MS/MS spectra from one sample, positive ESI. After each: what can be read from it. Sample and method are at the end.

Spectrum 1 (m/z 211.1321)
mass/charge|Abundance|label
79.0575|20|
83.0498|31|
84.0830|27|
105.0699|22|C8H9+
118.9973|24|
125.9867|46|
128.0546|26|
129.1278|24|C8H17O+ (loss of C4H2O2)
131.0884|36|
132.0590|23|
133.1005|230|C10H13+ (loss of C2H6O3)
134.1039|39|
142.0265|19|
146.0598|68|
146.0976|24|
147.1165|49|C11H15+ (loss of CH2O2 + H2O)
149.0597|34|C9H9O2+ (loss of C3H10O)
151.1116|162|C10H15O+ (loss of C2H4O2)
155.0716|136|
161.8530|26|
167.1065|28|C10H15O2+ (loss of C2H4O)
167.1291|23|
175.1123|29|
190.1398|26|
193.1224|236|C12H17O2+ (loss of H2O)
195.0862|23|
208.0334|24|
211.1317|999|precursor
Call: The ion is C12H19O3+. Eluted at 2.1 min.
Structure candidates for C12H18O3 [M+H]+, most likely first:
  Jasmonic acid, CCC=CCC1C(=O)CCC1CC(=O)O (35%)
  other (65%)

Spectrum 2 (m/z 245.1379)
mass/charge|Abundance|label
103.0715|25|
105.0741|24|
119.0922|29|
121.0997|531|C9H13+
122.1026|64|
131.0839|74|
135.1152|40|
145.1007|71|C11H13+
146.1023|33|
149.0952|53|C10H13O+ (loss of C2H8O4)
155.1167|25|
163.1106|298|C11H15O+ (loss of CH6O4)
164.1111|25|
167.1145|25|
181.1224|231|C11H17O2+ (loss of CH2O2 + H2O)
182.1242|30|
191.1056|519|C12H15O2+ (loss of 3 H2O)
192.1098|32|
205.7602|37|
209.1165|445|C12H17O3+ (loss of 2 H2O)
210.1189|98|
227.0144|34|
227.1262|999|C12H19O4+ (loss of H2O)
228.0828|27|
228.1350|150|
229.1341|33|
235.0087|34|
245.1394|48|precursor
Call: C12H21O5+; most likely C12H20O5 as [M+H]+. No structure assigned. Eluted at 2.2 min.

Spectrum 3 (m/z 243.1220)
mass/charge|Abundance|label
115.0451|42|
119.0849|245|C9H11+
121.1015|45|C9H13+
124.0823|47|
133.0997|79|C10H13+
137.0629|62|
137.0966|214|
143.0878|45|
146.1163|45|
147.0781|50|
151.1132|55|
161.0934|128|
165.0907|551|C10H13O2+ (loss of C2H6O3)
170.0943|40|
179.1066|800|C11H15O2+ (loss of CH2O2 + H2O)
180.1084|82|
181.1189|58|
189.0895|128|C12H13O2+ (loss of 3 H2O)
197.1155|82|C11H17O3+ (loss of CH2O2)
207.1047|235|
218.7706|55|
221.1081|50|
225.0538|44|
225.1114|999|C12H17O4+ (loss of H2O)
226.1163|94|
229.0314|101|
237.0117|52|
239.1209|50|
Call: The ion is C12H19O5+. This ion alone may not settle the call. Eluted at 2.3 min.

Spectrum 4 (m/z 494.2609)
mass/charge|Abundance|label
86.0976|35|
120.0805|791|C8H10N+
121.0844|42|
131.0792|61|
132.1023|92|C6H14NO2+
141.0651|169|C6H9N2O2+
145.0595|82|C5H9N2O3+
159.0755|37|C6H11N2O3+
177.1029|308|
198.0877|236|C10H14O4+•
199.0841|50|
205.0958|111|C11H13N2O2+
216.0653|29|
216.0976|95|C8H14N3O4+
229.1538|32|C11H21N2O3+
233.1270|36|C13H17N2O2+
264.1338|75|C13H18N3O3+
274.1142|34|C9H16N5O5+
279.1685|110|C15H23N2O3+
280.1743|45|
317.1652|30|
335.1704|352|C16H23N4O4+
336.1892|129|C17H26N3O4+
363.1661|327|
364.1699|49|
476.2574|129|
491.2481|41|
494.2603|999|precursor
Call: C23H36N5O7+; most likely C23H35N5O7 as [M+H]+. No structure assigned. Eluted at 2.5 min.

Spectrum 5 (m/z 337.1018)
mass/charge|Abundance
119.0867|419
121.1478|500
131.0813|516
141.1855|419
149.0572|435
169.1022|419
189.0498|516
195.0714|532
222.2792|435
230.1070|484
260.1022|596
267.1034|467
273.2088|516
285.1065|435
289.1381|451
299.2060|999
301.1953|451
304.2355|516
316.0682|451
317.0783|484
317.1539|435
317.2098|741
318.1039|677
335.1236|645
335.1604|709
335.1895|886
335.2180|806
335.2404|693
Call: Not annotated. Eluted at 3.4 min.

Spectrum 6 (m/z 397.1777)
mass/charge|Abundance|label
91.0535|53|C7H7+
99.9993|51|
120.0834|39|
131.0663|62|
148.0826|66|
148.9897|35|
149.0730|292|C5H13N2OS+
159.0634|48|
190.0873|206|
204.1874|52|
218.0456|48|
221.1618|42|
263.0770|45|
265.9031|38|
267.1161|999|C13H19N2O2S+
268.1135|145|C17H18NS+
269.0825|35|
269.1124|64|C12H17N2O5+
331.2059|38|
354.1001|40|
377.0518|37|
379.1689|338|
380.1812|73|
394.1742|37|
395.2077|42|
395.2386|68|
395.2836|47|
397.1810|59|precursor
Call: C19H29N2O5S+; most likely C19H28N2O5S as [M+H]+. No structure assigned. Eluted at 3.7 min.
Structure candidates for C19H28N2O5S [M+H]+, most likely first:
  CC(C)(CO)C(O)C(=O)NCCC(=O)NCCSC(=O)Cc1ccccc1 (in silico) (22%)
  other (78%)

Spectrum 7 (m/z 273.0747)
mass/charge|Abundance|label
107.0481|63|C7H7O+
121.0651|34|C8H9O+
123.0436|122|C7H7O2+
127.1515|14|
139.1075|13|
143.0705|16|
147.0436|12|C9H7O2+
151.0370|36|
152.0314|15|
152.1216|13|
153.0201|30|
166.1260|12|
174.0138|15|
179.0327|87|C9H7O4+ (loss of C6H6O)
180.0349|25|
182.1139|13|
186.0717|12|
189.1252|12|
201.1023|19|
225.0525|42|
227.0701|49|C14H11O3+ (loss of CH2O2)
230.0747|17|
245.0774|13|
247.1263|13|
255.0648|61|C15H11O4+ (loss of H2O)
259.1601|15|
261.1361|14|
273.0742|999|precursor
Call: The ion is C15H13O5+. Eluted at 3.7 min.
Structure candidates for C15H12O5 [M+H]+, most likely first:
  7,8-dihydroxy-3-(2-hydroxyphenyl)-2,3-dihydrochromen-4-one, O=C1c2ccc(O)c(O)c2OCC1c1ccccc1O (13%)
  6-Hydroxydihydrodaidzein, O=C1c2cc(O)c(O)cc2OCC1c1ccc(O)cc1 (8%)
  BIDD:ER0071, O=C1c2c(O)cc(O)cc2OCC1c1ccc(O)cc1 (7%)
  8-Hydroxydihydrodaidzein, O=C1c2ccc(O)c(O)c2OCC1c1ccc(O)cc1 (5%)
  other (67%)

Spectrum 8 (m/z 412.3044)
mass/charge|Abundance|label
158.1039|77|
173.1281|79|
193.1190|72|
213.1641|63|
231.1407|144|
247.1741|63|
258.1279|72|
259.1644|61|
273.1566|72|
323.2420|142|
341.2463|999|C23H33O2+ (loss of H9NO3)
342.2487|313|
355.2754|57|
356.2711|72|
358.7448|59|
359.2564|676|C23H35O3+ (loss of 2 H2O + NH3)
359.8472|86|
360.2618|102|
373.2791|90|
377.2139|66|
377.2709|203|
378.2732|70|
379.1976|75|
393.2757|66|
410.1960|72|
410.3112|140|
410.6502|57|
412.3080|260|precursor
Call: The ion is C23H42NO5+. Eluted at 4.7 min.
Structure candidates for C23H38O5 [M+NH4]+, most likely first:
  Norcholic acid, CC(CC(=O)O)C1CCC2C3C(O)CC4CC(O)CCC4(C)C3CC(O)C12C (32%)
  other (68%)

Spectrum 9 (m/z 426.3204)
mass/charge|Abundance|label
81.0668|36|
121.1009|69|C9H13+
131.0854|46|C10H11+
135.1168|36|C10H15+
137.0583|58|
145.1004|62|C11H13+
147.1156|129|C11H15+
148.1022|38|
157.1014|55|C12H13+
163.1064|40|
175.1538|42|
187.1486|58|
207.1355|53|
208.1393|43|
235.1676|40|
245.1533|85|
247.1780|48|
259.1675|66|
273.1820|66|
355.2628|551|C24H35O2+ (loss of H9NO3)
356.2698|124|C24H36O2+•
357.2663|47|
373.2721|999|C24H37O3+ (loss of 2 H2O + NH3)
374.2815|202|C24H38O3+•
391.2797|123|
392.2899|40|
411.2231|50|
426.3175|164|precursor
Call: [M+NH4]+ of C24H40O5. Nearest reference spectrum cholic acid, CC(CCC(=O)O)C1CCC2C3C(O)CC4CC(O)CCC4(C)C3CC(O)C12C; the fit is partial, so an isomer is as likely. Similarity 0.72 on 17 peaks. Eluted at 5.3 min.

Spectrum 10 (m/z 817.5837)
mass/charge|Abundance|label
145.0991|23|
159.1132|31|
185.1330|21|
207.1391|27|
211.1427|26|
213.1660|31|
231.1787|23|
247.1701|46|
319.2366|22|
337.2512|37|
355.2626|644|C24H35O2+
356.2664|143|
373.2175|30|
373.2711|999|C24H37O3+
374.2780|255|
375.2820|41|
391.2831|89|C24H39O4+
409.2914|28|
781.5502|23|
799.5699|55|C48H79O9+ (loss of H2O)
800.5788|29|
817.5803|283|precursor
Call: The ion is C48H81O10+. Eluted at 5.3 min.
Structure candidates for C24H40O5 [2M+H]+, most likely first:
  cholic acid, CC(CCC(=O)O)C1CCC2C3C(O)CC4CC(O)CCC4(C)C3CC(O)C12C (30%)
  other (70%)

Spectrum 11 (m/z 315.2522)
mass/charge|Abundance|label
81.0697|253|C6H9+
83.0858|59|C6H11+
93.0712|50|
95.0855|213|C7H11+
97.1006|64|C7H13+
107.0847|44|C8H11+
109.1005|175|C8H13+
121.1005|75|C9H13+
123.1161|226|C9H15+
133.1014|53|C10H13+
135.1163|60|C10H15+
137.1324|117|C10H17+
147.1140|55|
149.1334|51|
151.1109|46|C10H15O+
155.1048|85|
161.1283|59|
173.1175|99|C9H17O3+
179.1435|53|
209.1533|55|
243.2095|115|C18H27+ (loss of H8O4)
261.2213|272|C18H29O+ (loss of 3 H2O)
262.2264|50|
279.2313|999|C18H31O2+ (loss of 2 H2O)
280.2334|170|
297.2416|378|C18H33O3+ (loss of H2O)
298.2432|65|
315.2540|89|precursor
Call: The ion is C18H35O4+. Eluted at 5.8 min.

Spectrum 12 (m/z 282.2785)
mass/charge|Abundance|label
83.0861|23|C6H11+
85.1005|8|C6H13+
96.0818|9|
107.0836|9|
111.0813|8|
121.1005|11|C9H13+
133.0474|8|
137.1322|7|C10H17+
154.9471|9|
166.0451|8|
167.0215|10|
170.1825|10|
198.2306|14|
210.9717|7|
213.1876|12|
228.9714|7|
231.0146|8|
251.0667|7|
252.2077|9|
252.2672|87|C17H34N+ (loss of CH2O)
253.2705|35|
254.2653|8|
258.1056|9|
258.1323|18|
264.2306|8|
264.2679|109|C18H34N+ (loss of H2O)
266.2749|7|
282.2786|999|precursor
Call: The ion is C18H36NO+. Eluted at 6.6 min.

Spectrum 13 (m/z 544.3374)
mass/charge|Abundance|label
86.0958|102|C5H12N+
104.1063|524|C5H14NO+
146.9803|66|C2H5NaO4P+
184.0726|86|
221.0160|27|
297.2468|28|
329.9484|33|
339.2844|53|C19H40NaO3+
340.2922|30|
342.6557|27|
348.6561|27|
365.7058|30|
485.1562|30|
485.1963|29|
485.2608|668|C23H43NaO7P+ (loss of C3H9N)
486.2667|144|
487.2709|77|
498.4917|120|
498.9952|38|
504.3370|42|
507.4920|91|
526.5065|39|
540.9867|30|
541.3261|275|
541.8268|201|
542.3307|101|
542.4286|28|
544.3357|999|precursor
Call: C26H52NNaO7P+; most likely C26H52NO7P as [M+Na]+. No structure assigned. Class: Glycerophospholipids. Eluted at 7.5 min.

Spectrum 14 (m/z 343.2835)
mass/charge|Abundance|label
81.0694|268|C6H9+
93.0694|64|C7H9+
95.0848|299|C7H11+
109.1000|177|C8H13+
121.1005|130|C9H13+
123.1165|160|C9H15+
133.1006|70|C10H13+
135.1171|142|C10H15+
137.1315|116|C10H17+
139.1118|102|C9H15O+
145.1008|77|C11H13+
147.1165|85|C11H15+
149.1322|68|C11H17+
161.1308|71|
165.1284|84|
179.1422|99|C12H19O+
183.1364|65|C11H19O2+
185.1508|91|
201.1466|115|
243.2095|170|C18H27+
261.2210|355|C18H29O+ (loss of C2H10O3)
262.2234|77|
279.2312|999|C18H31O2+ (loss of C2H8O2)
280.2331|157|
297.2415|254|C18H33O3+ (loss of C2H6O)
307.2618|112|C20H35O2+ (loss of 2 H2O)
325.2724|138|C20H37O3+ (loss of H2O)
343.2862|188|precursor
Call: The ion is C20H39O4+. Eluted at 7.6 min.

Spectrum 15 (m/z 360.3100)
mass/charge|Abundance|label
79.0557|61|
81.0697|198|C6H9+
95.0855|199|C7H11+
109.1001|203|C8H13+
111.1187|91|
121.1002|134|C9H13+
123.1155|142|C9H15+
133.0995|87|
135.1170|84|C10H15+
137.1313|84|C10H17+
139.1107|82|C9H15O+
149.1302|64|
155.1061|72|C9H15O2+
161.1324|75|C12H17+
165.1234|86|
173.1174|176|C9H17O3+
179.1423|85|C12H19O+
201.1471|152|C11H21O3+
243.2090|130|C18H27+
261.2200|245|C18H29O+ (loss of C2H13NO3)
279.2304|999|C18H31O2+ (loss of C2H11NO2)
280.2341|182|
297.2400|190|
298.2426|79|
307.2676|113|
325.2733|403|C20H37O3+ (loss of H2O + NH3)
326.2775|97|
343.2830|155|C20H39O4+ (loss of NH3)
Call: C20H42NO4+; most likely C20H38O4 as [M+NH4]+. No structure assigned. Eluted at 7.6 min.

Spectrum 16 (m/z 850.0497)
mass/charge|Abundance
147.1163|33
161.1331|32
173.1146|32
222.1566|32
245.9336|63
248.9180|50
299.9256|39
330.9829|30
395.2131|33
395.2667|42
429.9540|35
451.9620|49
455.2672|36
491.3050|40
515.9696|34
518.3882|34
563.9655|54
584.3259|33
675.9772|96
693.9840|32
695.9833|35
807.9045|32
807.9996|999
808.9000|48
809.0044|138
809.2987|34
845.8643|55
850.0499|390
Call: No annotation. Eluted at 7.8 min.

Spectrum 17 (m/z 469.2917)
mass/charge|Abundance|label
85.0968|32|
97.1071|34|
98.9827|256|
111.1141|21|
123.1160|25|
147.0808|22|
150.0453|21|
155.0096|999|C3H8O5P+
156.0142|30|
159.1182|21|
173.0209|234|C3H10O6P+
177.0705|22|
182.0919|21|
191.0330|21|
211.0348|27|
220.0579|23|
229.0468|536|C6H14O7P+
230.0511|31|
297.2769|24|
395.2570|119|
403.2631|27|
423.2308|27|
449.3131|28|
467.2917|35|
467.3187|46|
467.3514|34|
467.3998|32|
469.2933|611|precursor
Call: [M+H]+ of LPG O-16:1, C22H45O8P. Eluted at 7.9 min.

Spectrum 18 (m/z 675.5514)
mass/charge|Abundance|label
120.0841|28|
129.0991|37|
167.0542|24|
203.1115|24|
204.0828|25|
228.9726|25|
229.1354|26|
238.0224|24|
323.2602|35|
339.2169|23|
344.1915|30|
345.2391|66|C20H34NaO3+
346.2437|55|
348.2616|29|
349.2707|999|C20H38NaO3+
349.8109|24|
350.2727|204|
350.7654|29|
357.2367|30|
362.1541|30|
363.2518|26|
364.2588|30|
365.2342|28|
376.2627|34|
379.2779|23|
389.1874|30|
549.2007|27|
673.4617|25|
Call: The ion is C40H76NaO6+. This ion alone may not settle the call. Eluted at 9.4 min.

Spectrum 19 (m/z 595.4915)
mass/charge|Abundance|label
109.1003|310|C8H13+
121.1039|79|
123.1214|87|
137.1024|109|
137.1315|149|C10H17+
139.1104|87|C9H15O+
140.0448|82|
151.1130|112|
161.1321|141|C12H17+
163.1588|89|
171.0847|74|
178.0065|77|
183.1354|228|
188.0670|87|
246.2280|109|
261.2181|141|
268.2954|74|
279.2306|999|C18H31O2+
280.2334|164|
281.2451|198|
282.2484|94|
297.2458|342|
299.2503|92|
326.9832|79|
346.4249|74|
432.2379|84|
487.3416|77|
593.4692|84|
Call: The ion is C36H67O6+. Eluted at 10.4 min.

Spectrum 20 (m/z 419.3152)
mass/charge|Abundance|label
85.1015|147|C6H13+
97.1014|33|
127.1288|60|
127.1470|159|C9H19+
131.0856|32|
140.0693|44|
147.1191|34|
149.0221|999|C8H5O3+
149.1360|28|
150.0277|54|
151.0240|39|
151.0722|32|
161.1276|29|
167.0328|39|
207.1991|41|
213.0205|34|
215.1770|41|
229.1889|30|
265.2487|28|
293.1724|51|
319.2513|27|
351.3073|65|
361.0170|29|
367.7255|30|
382.2348|30|
399.1306|27|
400.7702|33|
419.3122|74|precursor
Call: The ion is C26H43O4+. Eluted at 12.1 min.
Structure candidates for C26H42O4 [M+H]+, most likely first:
  Diisononyl phthalate, CC(C)CCCCCCOC(=O)c1ccccc1C(=O)OCCCCCCC(C)C (26%)
  Octyl decyl phthalate, CCCCCCCCCCOC(=O)c1ccccc1C(=O)OCCCCCCCC (6%)
  Dinonyl phthalate, CCCCCCCCCOC(=O)c1ccccc1C(=O)OCCCCCCCCC (5%)
  Bis(3,5,5-trimethylhexyl) phthalate, CC(CCOC(=O)c1ccccc1C(=O)OCCC(C)CC(C)(C)C)CC(C)(C)C (4%)
  bis(2-ethylheptyl) benzene-1,2-dicarboxylate, CCCCCC(CC)COC(=O)c1ccccc1C(=O)OCC(CC)CCCCC (4%)
  other (55%)

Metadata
Organism: Mus musculus
Mass spectrometer: maXis
Material: feces
Treatment: saline control
Title: CalTech murine model autism study
MassIVE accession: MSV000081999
